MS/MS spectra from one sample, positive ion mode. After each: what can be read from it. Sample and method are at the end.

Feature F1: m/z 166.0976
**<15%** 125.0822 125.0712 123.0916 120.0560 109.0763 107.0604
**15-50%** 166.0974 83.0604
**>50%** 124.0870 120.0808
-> The ion is C8H12N3O+. Estimated probability 0.94. RT = 277 s.
Peak formulas, by exact mass: 166.0974 C8H12N3O+ (precursor) | 125.0712 C6H9N2O+ | 124.0870 C6H10N3+ | 123.0916 C7H11N2+ | 120.0560 C6H6N3+ | 109.0763 C6H9N2+ | 107.0604 C6H7N2+ | 83.0604 C4H7N2+

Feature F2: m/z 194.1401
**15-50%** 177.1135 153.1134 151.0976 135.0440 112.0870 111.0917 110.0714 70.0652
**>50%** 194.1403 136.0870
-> Tentative composition C9H16N5+. Estimated probability 0.83. RT = 326 s.
Peak formulas, by exact mass: 194.1403 C9H16N5+ (precursor) | 153.1134 C7H13N4+ | 151.0976 C7H11N4+ | 136.0870 C7H10N3+ | 112.0870 C5H10N3+ | 111.0917 C6H11N2+ | 110.0714 C5H8N3+ | 70.0652 C4H8N+

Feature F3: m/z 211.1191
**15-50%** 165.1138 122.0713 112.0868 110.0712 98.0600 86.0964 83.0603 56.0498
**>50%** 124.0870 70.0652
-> Tentative composition C9H15N4O2+. Estimated probability 0.51. RT = 317 s.
Peak formulas, by exact mass: 165.1138 C8H13N4+ | 124.0870 C6H10N3+ | 122.0713 C6H8N3+ | 112.0868 C5H10N3+ | 110.0712 C5H8N3+ | 98.0600 C5H8NO+ | 86.0964 C5H12N+ | 83.0603 C4H7N2+ | 70.0652 C4H8N+ | 56.0498 C3H6N+

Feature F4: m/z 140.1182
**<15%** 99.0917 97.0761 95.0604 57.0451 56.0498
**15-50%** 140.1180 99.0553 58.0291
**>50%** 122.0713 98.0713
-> The ion is C7H14N3+. Estimated probability 1.00. RT = 310 s.
Peak formulas, by exact mass: 140.1180 C7H14N3+ (precursor) | 99.0917 C5H11N2+ | 98.0713 C4H8N3+ | 97.0761 C5H9N2+ | 95.0604 C5H7N2+ | 57.0451 C2H5N2+ | 56.0498 C3H6N+

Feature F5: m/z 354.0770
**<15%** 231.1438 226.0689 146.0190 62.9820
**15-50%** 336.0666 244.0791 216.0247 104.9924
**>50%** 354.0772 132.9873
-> No annotation. RT = 336 s

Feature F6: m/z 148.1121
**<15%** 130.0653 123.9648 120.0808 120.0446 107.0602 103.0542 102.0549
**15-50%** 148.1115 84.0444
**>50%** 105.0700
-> The ion is C10H14N+. Estimated probability 0.97. RT = 340 s.
Peak formulas, by exact mass: 148.1115 C10H14N+ (precursor) | 120.0808 C8H10N+ | 105.0700 C8H9+ | 103.0542 C8H7+
Possible structures for C10H13N [M+H]+ (probability): N-(2-phenylethyl)ethanimine, CC=NCCc1ccccc1, p=0.11 | 1-(2-phenylethyl)aziridine, c1ccc(CCN2CC2)cc1, p=0.04 | something else, p=0.85

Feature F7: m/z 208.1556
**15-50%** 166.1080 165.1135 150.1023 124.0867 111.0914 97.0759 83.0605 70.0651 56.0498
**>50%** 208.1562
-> The ion is C10H18N5+. Estimated probability 0.93. RT = 285 s.
Peak formulas, by exact mass: 208.1562 C10H18N5+ (precursor) | 166.1080 C7H12N5+ | 165.1135 C8H13N4+ | 150.1023 C8H12N3+ | 124.0867 C6H10N3+ | 111.0914 C6H11N2+ | 97.0759 C5H9N2+ | 83.0605 C4H7N2+ | 70.0651 C4H8N+ | 56.0498 C3H6N+

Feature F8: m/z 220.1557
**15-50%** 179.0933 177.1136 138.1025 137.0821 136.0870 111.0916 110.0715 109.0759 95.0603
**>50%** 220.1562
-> Tentative composition C11H18N5+. Estimated probability 0.52. RT = 327 s.
Peak formulas, by exact mass: 220.1562 C11H18N5+ (precursor) | 138.1025 C7H12N3+ | 137.0821 C6H9N4+ | 136.0870 C7H10N3+ | 111.0916 C6H11N2+ | 110.0715 C5H8N3+ | 109.0759 C6H9N2+ | 95.0603 C5H7N2+

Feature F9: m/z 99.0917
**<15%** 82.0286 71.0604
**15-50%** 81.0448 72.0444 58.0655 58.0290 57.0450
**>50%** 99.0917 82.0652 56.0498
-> The ion is C5H11N2+. Estimated probability 0.99. RT = 250 s.
Peak formulas, by exact mass: 99.0917 C5H11N2+ (precursor) | 82.0652 C5H8N+ | 71.0604 C3H7N2+ | 58.0655 C3H8N+ | 57.0450 C2H5N2+ | 56.0498 C3H6N+

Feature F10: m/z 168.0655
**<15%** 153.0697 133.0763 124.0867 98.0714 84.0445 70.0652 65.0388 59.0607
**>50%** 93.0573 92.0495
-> Level 3: related to the [M+H]+ ion of 3-Pyridylacetic acid, O=C(O)Cc1cccnc1, with +CH2O (+30.0106 Da). Likely C8H9NO3, observed as [M+H]+. The formula is firmer than the structure. RT = 226 s.
Peak formulas, by exact mass: 93.0573 C6H7N+• | 92.0495 C6H6N+ | 65.0388 C5H5+

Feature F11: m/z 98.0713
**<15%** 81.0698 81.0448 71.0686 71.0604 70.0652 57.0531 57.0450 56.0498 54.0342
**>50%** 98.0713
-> The ion is C4H8N3+. Estimated probability 1.00. RT = 259 s.
Peak formulas, by exact mass: 98.0713 C4H8N3+ (precursor) | 81.0448 C4H5N2+ | 71.0604 C3H7N2+ | 57.0450 C2H5N2+ | 56.0498 C3H6N+ | 54.0342 C3H4N+

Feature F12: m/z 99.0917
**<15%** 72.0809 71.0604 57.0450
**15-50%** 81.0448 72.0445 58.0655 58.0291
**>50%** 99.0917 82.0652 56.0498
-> The ion is C5H11N2+. Estimated probability 0.99. RT = 275 s.
Peak formulas, by exact mass: 99.0917 C5H11N2+ (precursor) | 82.0652 C5H8N+ | 72.0809 C4H10N+ | 71.0604 C3H7N2+ | 58.0655 C3H8N+ | 57.0450 C2H5N2+ | 56.0498 C3H6N+

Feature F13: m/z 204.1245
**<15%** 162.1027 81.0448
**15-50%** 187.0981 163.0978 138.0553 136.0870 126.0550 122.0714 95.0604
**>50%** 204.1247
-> The ion is C10H14N5+. Estimated probability 1.00. RT = 329 s.
Peak formulas, by exact mass: 204.1247 C10H14N5+ (precursor) | 187.0981 C10H11N4+ | 163.0978 C8H11N4+ | 162.1027 C9H12N3+ | 136.0870 C7H10N3+ | 122.0714 C6H8N3+ | 95.0604 C5H7N2+ | 81.0448 C4H5N2+

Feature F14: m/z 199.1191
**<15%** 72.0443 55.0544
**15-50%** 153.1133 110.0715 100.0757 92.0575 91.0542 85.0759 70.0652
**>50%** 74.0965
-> The ion is C8H15N4O2+. Estimated probability 0.98. RT = 312 s.
Peak formulas, by exact mass: 153.1133 C7H13N4+ | 110.0715 C5H8N3+ | 100.0757 C5H10NO+ | 85.0759 C4H9N2+ | 74.0965 C4H12N+ | 72.0443 C3H6NO+ | 70.0652 C4H8N+ | 55.0544 C4H7+

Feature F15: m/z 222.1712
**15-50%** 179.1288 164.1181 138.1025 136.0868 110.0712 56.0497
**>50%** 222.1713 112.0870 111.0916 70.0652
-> The ion is C11H20N5+. Estimated probability 0.98. RT = 325 s.
Peak formulas, by exact mass: 222.1713 C11H20N5+ (precursor) | 179.1288 C9H15N4+ | 164.1181 C9H14N3+ | 138.1025 C7H12N3+ | 136.0868 C7H10N3+ | 112.0870 C5H10N3+ | 111.0916 C6H11N2+ | 110.0712 C5H8N3+ | 70.0652 C4H8N+ | 56.0497 C3H6N+

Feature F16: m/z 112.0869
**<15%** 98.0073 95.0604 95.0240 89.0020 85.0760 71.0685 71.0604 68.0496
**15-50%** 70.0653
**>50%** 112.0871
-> The ion is C5H10N3+. Estimated probability 1.00. RT = 242 s.
Peak formulas, by exact mass: 112.0871 C5H10N3+ (precursor) | 95.0604 C5H7N2+ | 85.0760 C4H9N2+ | 71.0604 C3H7N2+ | 70.0653 C4H8N+ | 68.0496 C4H6N+

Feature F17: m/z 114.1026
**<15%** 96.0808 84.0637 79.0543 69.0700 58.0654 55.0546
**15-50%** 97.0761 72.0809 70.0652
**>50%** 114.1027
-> The ion is C5H12N3+. Estimated probability 0.99. RT = 326 s.
Peak formulas, by exact mass: 114.1027 C5H12N3+ (precursor) | 97.0761 C5H9N2+ | 72.0809 C4H10N+ | 70.0652 C4H8N+ | 58.0654 C3H8N+ | 55.0546 C4H7+

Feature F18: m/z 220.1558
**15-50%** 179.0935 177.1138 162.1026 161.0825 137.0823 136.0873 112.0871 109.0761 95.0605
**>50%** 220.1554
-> Tentative composition C11H18N5+. Estimated probability 0.52. RT = 302 s.
Peak formulas, by exact mass: 220.1554 C11H18N5+ (precursor) | 162.1026 C9H12N3+ | 161.0825 C8H9N4+ | 137.0823 C6H9N4+ | 136.0873 C7H10N3+ | 112.0871 C5H10N3+ | 109.0761 C6H9N2+ | 95.0605 C5H7N2+

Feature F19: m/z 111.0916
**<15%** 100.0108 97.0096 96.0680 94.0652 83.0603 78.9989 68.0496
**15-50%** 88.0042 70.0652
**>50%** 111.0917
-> The ion is C6H11N2+. Estimated probability 1.00. RT = 224 s.
Peak formulas, by exact mass: 111.0917 C6H11N2+ (precursor) | 94.0652 C6H8N+ | 83.0603 C4H7N2+ | 70.0652 C4H8N+ | 68.0496 C4H6N+

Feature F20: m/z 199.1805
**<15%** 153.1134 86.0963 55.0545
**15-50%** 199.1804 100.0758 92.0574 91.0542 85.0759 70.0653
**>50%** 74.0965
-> Ion C11H23N2O+, likely [M+H]+ of C11H22N2O; structure open. Estimated probability 0.91. RT = 255 s.
Peak formulas, by exact mass: 199.1804 C11H23N2O+ (precursor) | 100.0758 C5H10NO+ | 91.0542 C7H7+ | 86.0963 C5H12N+ | 85.0759 C4H9N2+ | 74.0965 C4H12N+ | 70.0653 C4H8N+ | 55.0545 C4H7+
Possible structures for C11H22N2O [M+H]+ (probability): 3-cyclohexyl-1,1-diethylurea, CCN(CC)C(=O)NC1CCCCC1, p=0.39 | 3-(cyclopentylmethyl)-1,1-diethylurea, CCN(CC)C(=O)NCC1CCCC1, p=0.03 | something else, p=0.58

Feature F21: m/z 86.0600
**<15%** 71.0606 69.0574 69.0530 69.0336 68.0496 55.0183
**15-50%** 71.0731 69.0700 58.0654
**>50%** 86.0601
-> Ion C4H8NO+, likely [M+H]+ of C4H7NO; structure open. Estimated probability 0.97. RT = 298 s.
Peak formulas, by exact mass: 86.0601 C4H8NO+ (precursor) | 69.0336 C4H5O+ | 68.0496 C4H6N+ | 58.0654 C3H8N+ | 55.0183 C3H3O+

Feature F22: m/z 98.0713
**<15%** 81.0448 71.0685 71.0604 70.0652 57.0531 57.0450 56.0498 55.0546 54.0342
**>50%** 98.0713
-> The ion is C4H8N3+. Estimated probability 1.00. RT = 281 s.
Peak formulas, by exact mass: 98.0713 C4H8N3+ (precursor) | 81.0448 C4H5N2+ | 71.0604 C3H7N2+ | 57.0450 C2H5N2+ | 56.0498 C3H6N+ | 54.0342 C3H4N+

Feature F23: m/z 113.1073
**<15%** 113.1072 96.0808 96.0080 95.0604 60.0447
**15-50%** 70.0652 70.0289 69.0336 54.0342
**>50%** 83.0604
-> Ion C6H13N2+, likely [M+H]+ of C6H12N2; structure open. Estimated probability 0.93. RT = 271 s.
Peak formulas, by exact mass: 113.1072 C6H13N2+ (precursor) | 96.0808 C6H10N+ | 83.0604 C4H7N2+ | 70.0652 C4H8N+ | 54.0342 C3H4N+

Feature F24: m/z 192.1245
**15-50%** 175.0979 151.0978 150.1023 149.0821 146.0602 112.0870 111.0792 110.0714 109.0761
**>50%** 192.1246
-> Tentative composition C9H14N5+. Estimated probability 0.78. RT = 328 s.
Peak formulas, by exact mass: 192.1246 C9H14N5+ (precursor) | 175.0979 C9H11N4+ | 151.0978 C7H11N4+ | 150.1023 C8H12N3+ | 149.0821 C7H9N4+ | 112.0870 C5H10N3+ | 110.0714 C5H8N3+ | 109.0761 C6H9N2+

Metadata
Instrument: Q Exactive
Sample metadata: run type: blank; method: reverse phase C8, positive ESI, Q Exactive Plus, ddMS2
Dataset: Mice GIMap Large-Intestine Positive
